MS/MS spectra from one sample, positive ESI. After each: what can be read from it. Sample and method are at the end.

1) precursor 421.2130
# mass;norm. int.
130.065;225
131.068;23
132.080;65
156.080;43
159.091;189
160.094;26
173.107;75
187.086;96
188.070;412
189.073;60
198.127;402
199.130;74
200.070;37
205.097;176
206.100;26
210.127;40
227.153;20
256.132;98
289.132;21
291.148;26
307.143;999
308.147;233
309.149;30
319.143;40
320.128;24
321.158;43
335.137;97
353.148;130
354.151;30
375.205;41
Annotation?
C25H29N2O4+; most likely C25H28N2O4 as [M+H]+. No structure assigned. Confidence 0.93. RT = 7.4 min.
Peaks:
- m/z 375.205 C24H27N2O2+ (loss of CH2O2)
- m/z 353.148 C20H21N2O4+ (loss of C5H8)
- m/z 335.137 C20H19N2O3+ (loss of C5H10O)
- m/z 321.158 C20H21N2O2+
- m/z 307.143 C19H19N2O2+
- m/z 256.132 C16H18NO2+
- m/z 205.097 C11H13N2O2+
- m/z 198.127 C14H16N+
- m/z 188.070 C11H10NO2+
- m/z 187.086 C11H11N2O+
- m/z 173.107 C11H13N2+
- m/z 159.091 C10H11N2+
- m/z 156.080 C11H10N+
- m/z 132.080 C9H10N+
- m/z 130.065 C9H8N+

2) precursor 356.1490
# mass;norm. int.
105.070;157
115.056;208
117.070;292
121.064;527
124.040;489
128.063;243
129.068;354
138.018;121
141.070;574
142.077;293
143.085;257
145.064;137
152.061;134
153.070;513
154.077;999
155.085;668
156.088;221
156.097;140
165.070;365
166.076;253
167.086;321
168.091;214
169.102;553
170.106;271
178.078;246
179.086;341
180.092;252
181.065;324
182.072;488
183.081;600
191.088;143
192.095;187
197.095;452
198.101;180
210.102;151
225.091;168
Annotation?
Composition C20H22NO5+; not identified further. This ion alone may not settle the call. Confidence 0.93. RT = 5.1 min.
Peaks:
- m/z 225.091 C15H13O2+
- m/z 197.095 C14H13O+
- m/z 183.081 C13H11O+
- m/z 182.072 C13H10O+•
- m/z 181.065 C13H9O+
- m/z 179.086 C14H11+
- m/z 178.078 C14H10+•
- m/z 169.102 C13H13+
- m/z 167.086 C13H11+
- m/z 165.070 C13H9+
- m/z 155.085 C12H11+
- m/z 154.077 C12H10+•
- m/z 153.070 C12H9+
- m/z 145.064 C10H9O+
- m/z 143.085 C11H11+
- m/z 142.077 C11H10+•
- m/z 141.070 C11H9+
- m/z 138.018 C6H4NO3+
- m/z 128.063 C10H8+•
- m/z 124.040 C6H6NO2+
- m/z 121.064 C8H9O+
- m/z 117.070 C9H9+
- m/z 105.070 C8H9+

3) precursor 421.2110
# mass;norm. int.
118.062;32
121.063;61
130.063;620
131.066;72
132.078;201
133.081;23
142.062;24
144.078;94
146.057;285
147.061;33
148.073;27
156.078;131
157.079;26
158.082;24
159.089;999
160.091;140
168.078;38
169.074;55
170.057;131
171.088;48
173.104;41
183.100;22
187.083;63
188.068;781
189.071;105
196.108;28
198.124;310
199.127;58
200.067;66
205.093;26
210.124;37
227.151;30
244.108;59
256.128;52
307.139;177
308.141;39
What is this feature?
C25H29N2O4+; most likely C25H28N2O4 as [M+H]+. No structure assigned. Confidence 0.94. RT = 7.4 min.
Peaks:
- m/z 170.057 C8H10O4+•

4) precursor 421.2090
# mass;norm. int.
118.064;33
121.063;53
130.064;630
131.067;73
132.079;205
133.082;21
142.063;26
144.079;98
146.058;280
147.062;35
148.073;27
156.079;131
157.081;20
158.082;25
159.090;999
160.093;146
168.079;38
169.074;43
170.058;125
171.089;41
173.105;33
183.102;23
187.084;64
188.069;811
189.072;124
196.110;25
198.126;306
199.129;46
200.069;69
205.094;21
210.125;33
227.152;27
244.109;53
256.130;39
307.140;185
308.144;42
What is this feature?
C25H29N2O4+; most likely C25H28N2O4 as [M+H]+. No structure assigned. Confidence 0.94. RT = 7.3 min.
Peaks:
- m/z 170.058 C8H10O4+•

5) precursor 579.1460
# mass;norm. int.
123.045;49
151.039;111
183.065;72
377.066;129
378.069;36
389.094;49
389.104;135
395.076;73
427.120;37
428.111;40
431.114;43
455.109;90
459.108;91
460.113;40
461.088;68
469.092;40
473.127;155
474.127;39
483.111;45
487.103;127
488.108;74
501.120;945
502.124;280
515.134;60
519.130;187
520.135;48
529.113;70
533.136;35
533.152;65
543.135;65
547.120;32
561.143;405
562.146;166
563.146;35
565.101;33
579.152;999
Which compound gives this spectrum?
C30H27O12+; most likely C30H26O12 as [M+H]+. No structure assigned. Confidence 0.96. RT = 7.2 min.
Peaks:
- m/z 579.152 C30H27O12+ (precursor)
- m/z 561.143 C30H25O11+ (loss of H2O)
- m/z 529.113 C29H21O10+ (loss of CH6O2)
- m/z 519.130 C28H23O10+ (loss of C2H4O2)
- m/z 515.134 C29H23O9+ (loss of CH2O2 + H2O)
- m/z 501.120 C28H21O9+ (loss of C2H6O3)
- m/z 487.103 C27H19O9+ (loss of C3H8O3)
- m/z 483.111 C28H19O8+ (loss of C2H8O4)
- m/z 473.127 C27H21O8+
- m/z 469.092 C27H17O8+
- m/z 461.088 C25H17O9+
- m/z 459.108 C26H19O8+
- m/z 431.114 C25H19O7+
- m/z 395.076 C21H15O8+
- m/z 389.104 C23H17O6+
- m/z 377.066 C21H13O7+
- m/z 183.065 C9H11O4+
- m/z 151.039 C8H7O3+
- m/z 123.045 C7H7O2+

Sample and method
Sample origin: Fungi
Mass spectrometer: Xevo G2-S QTof
Preparation in this study: Solid cultures extracted with ethyl acetate, cleaned by C18 solid phase extraction; reverse phase C18 LC-MS on Xevo G2-S QTof, positive electrospray.
Medium: solid medium
Method: reverse phase C18, positive ESI, Xevo G2-S QTof
Material: fungal culture extract
Extract: ethyl acetate, C18 solid phase extraction
Dataset: Metabolomic data of fungi from the Brazilian Amazon
MassIVE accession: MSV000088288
